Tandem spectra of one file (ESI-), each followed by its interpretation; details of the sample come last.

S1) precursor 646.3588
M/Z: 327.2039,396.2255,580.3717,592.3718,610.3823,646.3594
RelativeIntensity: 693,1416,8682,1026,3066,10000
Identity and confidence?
C30H53ClN5O8-; most likely C30H53N5O8 as [M+Cl]-. No structure assigned.
Peaks:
  m/z 327.2039 C15H27N4O4-
  m/z 396.2255 C18H30N5O5-
  m/z 580.3717 C29H50N5O7- (CH3ClO lost)
  m/z 592.3718 C30H50N5O7- (H3ClO lost)
  m/z 610.3823 C30H52N5O8- (HCl lost)
  m/z 646.3594 C30H53ClN5O8- (precursor)

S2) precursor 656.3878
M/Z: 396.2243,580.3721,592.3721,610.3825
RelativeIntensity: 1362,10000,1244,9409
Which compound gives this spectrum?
Ion formula C31H54N5O10-; adduct and structure open.
Peaks:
  m/z 580.3721 C29H50N5O7- (C2H4O3 lost)
  m/z 592.3721 C30H50N5O7- (CH2O2 + H2O lost)
  m/z 610.3825 C30H52N5O8- (CH2O2 lost)

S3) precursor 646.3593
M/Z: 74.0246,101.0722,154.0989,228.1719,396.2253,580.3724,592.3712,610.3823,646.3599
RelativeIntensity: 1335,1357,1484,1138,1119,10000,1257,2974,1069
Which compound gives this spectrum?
C30H53ClN5O8-; most likely C30H53N5O8 as [M+Cl]-. No structure assigned. Class: Peptidomimetics.
Peaks:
  m/z 74.0246 C2H4NO2-
  m/z 101.0722 C4H9N2O-
  m/z 154.0989 C7H12N3O-
  m/z 228.1719 C11H22N3O2-
  m/z 396.2253 C18H30N5O5-
  m/z 580.3724 C29H50N5O7- (CH3ClO lost)
  m/z 592.3712 C30H50N5O7- (H3ClO lost)
  m/z 610.3823 C30H52N5O8- (HCl lost)
  m/z 646.3599 C30H53ClN5O8- (precursor)

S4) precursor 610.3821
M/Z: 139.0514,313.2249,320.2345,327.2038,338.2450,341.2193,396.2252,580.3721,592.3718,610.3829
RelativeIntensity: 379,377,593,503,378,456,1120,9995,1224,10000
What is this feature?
Ion formula C30H52N5O8-; adduct and structure open.
Peaks:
  m/z 320.2345 C18H30N3O2-
  m/z 327.2038 C15H27N4O4-
  m/z 396.2252 C18H30N5O5-
  m/z 580.3721 C29H50N5O7- (CH2O lost)
  m/z 592.3718 C30H50N5O7- (H2O lost)
  m/z 610.3829 C30H52N5O8- (precursor)

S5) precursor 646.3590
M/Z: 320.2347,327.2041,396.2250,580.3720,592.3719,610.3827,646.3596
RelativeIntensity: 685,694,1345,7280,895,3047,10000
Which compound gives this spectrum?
C30H53ClN5O8-; most likely C30H53N5O8 as [M+Cl]-. No structure assigned.
Peaks:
  m/z 320.2347 C18H30N3O2-
  m/z 327.2041 C15H27N4O4-
  m/z 396.2250 C18H30N5O5-
  m/z 580.3720 C29H50N5O7- (CH3ClO lost)
  m/z 592.3719 C30H50N5O7- (H3ClO lost)
  m/z 610.3827 C30H52N5O8- (HCl lost)
  m/z 646.3596 C30H53ClN5O8- (precursor)

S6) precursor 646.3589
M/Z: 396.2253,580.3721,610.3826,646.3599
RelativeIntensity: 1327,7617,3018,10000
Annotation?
C30H53ClN5O8-; most likely C30H53N5O8 as [M+Cl]-. No structure assigned.
Peaks:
  m/z 396.2253 C18H30N5O5-
  m/z 580.3721 C29H50N5O7- (CH3ClO lost)
  m/z 610.3826 C30H52N5O8- (HCl lost)
  m/z 646.3599 C30H53ClN5O8- (precursor)

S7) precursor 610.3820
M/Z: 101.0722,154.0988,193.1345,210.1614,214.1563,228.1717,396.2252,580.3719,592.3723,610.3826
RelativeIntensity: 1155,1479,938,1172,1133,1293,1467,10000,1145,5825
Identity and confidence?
Ion formula C30H52N5O8-; adduct and structure open. Class: Peptidomimetics.
Peaks:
  m/z 101.0722 C4H9N2O-
  m/z 154.0988 C7H12N3O-
  m/z 193.1345 C11H17N2O-
  m/z 210.1614 C11H20N3O-
  m/z 214.1563 C10H20N3O2-
  m/z 228.1717 C11H22N3O2-
  m/z 396.2252 C18H30N5O5-
  m/z 580.3719 C29H50N5O7- (CH2O lost)
  m/z 592.3723 C30H50N5O7- (H2O lost)
  m/z 610.3826 C30H52N5O8- (precursor)

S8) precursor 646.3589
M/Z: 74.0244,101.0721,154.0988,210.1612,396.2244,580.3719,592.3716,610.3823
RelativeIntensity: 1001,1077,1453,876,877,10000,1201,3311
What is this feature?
C30H53ClN5O8-; most likely C30H53N5O8 as [M+Cl]-. No structure assigned. Class: Peptidomimetics.
Peaks:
  m/z 74.0244 C2H4NO2-
  m/z 101.0721 C4H9N2O-
  m/z 154.0988 C7H12N3O-
  m/z 210.1612 C11H20N3O-
  m/z 396.2244 C18H30N5O5-
  m/z 580.3719 C29H50N5O7- (CH3ClO lost)
  m/z 592.3716 C30H50N5O7- (H3ClO lost)
  m/z 610.3823 C30H52N5O8- (HCl lost)

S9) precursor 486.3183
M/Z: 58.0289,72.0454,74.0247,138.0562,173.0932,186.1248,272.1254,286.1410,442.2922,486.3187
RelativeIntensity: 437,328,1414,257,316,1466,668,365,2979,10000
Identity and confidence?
C24H44N3O7-; most likely C24H45N3O7 as [M-H]-. No structure assigned. Class: Polypeptides.
Peaks:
  m/z 58.0289 C2H4NO-
  m/z 72.0454 C3H6NO-
  m/z 74.0247 C2H4NO2-
  m/z 138.0562 C7H8NO2-
  m/z 173.0932 C7H13N2O3-
  m/z 186.1248 C8H16N3O2-
  m/z 272.1254 C11H18N3O5-
  m/z 286.1410 C12H20N3O5-
  m/z 442.2922 C22H40N3O6- (C2H4O lost)
  m/z 486.3187 C24H44N3O7- (precursor)
Structure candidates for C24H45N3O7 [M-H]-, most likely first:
  0.06 CCCCCCCCCCC(O)CC(=O)NC(C(=O)NC(C(=O)NCC(=O)O)C(C)C)C(C)O (in silico)
  0.05 CCCCCCCCCCC(O)CC(=O)NCC(=O)NC(C(=O)NC(C(=O)O)C(C)O)C(C)C (in silico)
  0.04 CCCCCCCCCCC(O)CC(=O)NC(C(=O)NC(C(=O)NCC(=O)O)C(C)O)C(C)C (in silico)
  0.85 something else

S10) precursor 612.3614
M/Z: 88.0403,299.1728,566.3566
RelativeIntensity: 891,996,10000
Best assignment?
Ion formula C29H50N5O9-; adduct and structure open. Class: Peptidomimetics.
Peaks:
  m/z 88.0403 C3H6NO2-
  m/z 299.1728 C13H23N4O4-
  m/z 566.3566 C28H48N5O7- (CH2O2 lost)

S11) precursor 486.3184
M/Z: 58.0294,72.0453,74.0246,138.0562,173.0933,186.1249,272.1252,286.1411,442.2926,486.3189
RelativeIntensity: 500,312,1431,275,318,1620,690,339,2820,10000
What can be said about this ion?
C24H44N3O7-; most likely C24H45N3O7 as [M-H]-. No structure assigned. Class: Polypeptides.
Peaks:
  m/z 58.0294 C2H4NO-
  m/z 72.0453 C3H6NO-
  m/z 74.0246 C2H4NO2-
  m/z 138.0562 C7H8NO2-
  m/z 173.0933 C7H13N2O3-
  m/z 186.1249 C8H16N3O2-
  m/z 272.1252 C11H18N3O5-
  m/z 286.1411 C12H20N3O5-
  m/z 442.2926 C22H40N3O6- (C2H4O lost)
  m/z 486.3189 C24H44N3O7- (precursor)
Structure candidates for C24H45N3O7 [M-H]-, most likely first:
  0.06 CCCCCCCCCCC(O)CC(=O)NC(C(=O)NC(C(=O)NCC(=O)O)C(C)C)C(C)O (in silico)
  0.05 CCCCCCCCCCC(O)CC(=O)NCC(=O)NC(C(=O)NC(C(=O)O)C(C)O)C(C)C (in silico)
  0.04 CCCCCCCCCCC(O)CC(=O)NC(C(=O)NC(C(=O)NCC(=O)O)C(C)O)C(C)C (in silico)
  0.85 something else

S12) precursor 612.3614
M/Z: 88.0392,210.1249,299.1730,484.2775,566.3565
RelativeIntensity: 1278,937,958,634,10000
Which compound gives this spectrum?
Ion formula C29H50N5O9-; adduct and structure open. Class: Peptidomimetics.
Peaks:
  m/z 210.1249 C10H16N3O2-
  m/z 299.1730 C13H23N4O4-
  m/z 484.2775 C22H38N5O7-
  m/z 566.3565 C28H48N5O7- (CH2O2 lost)
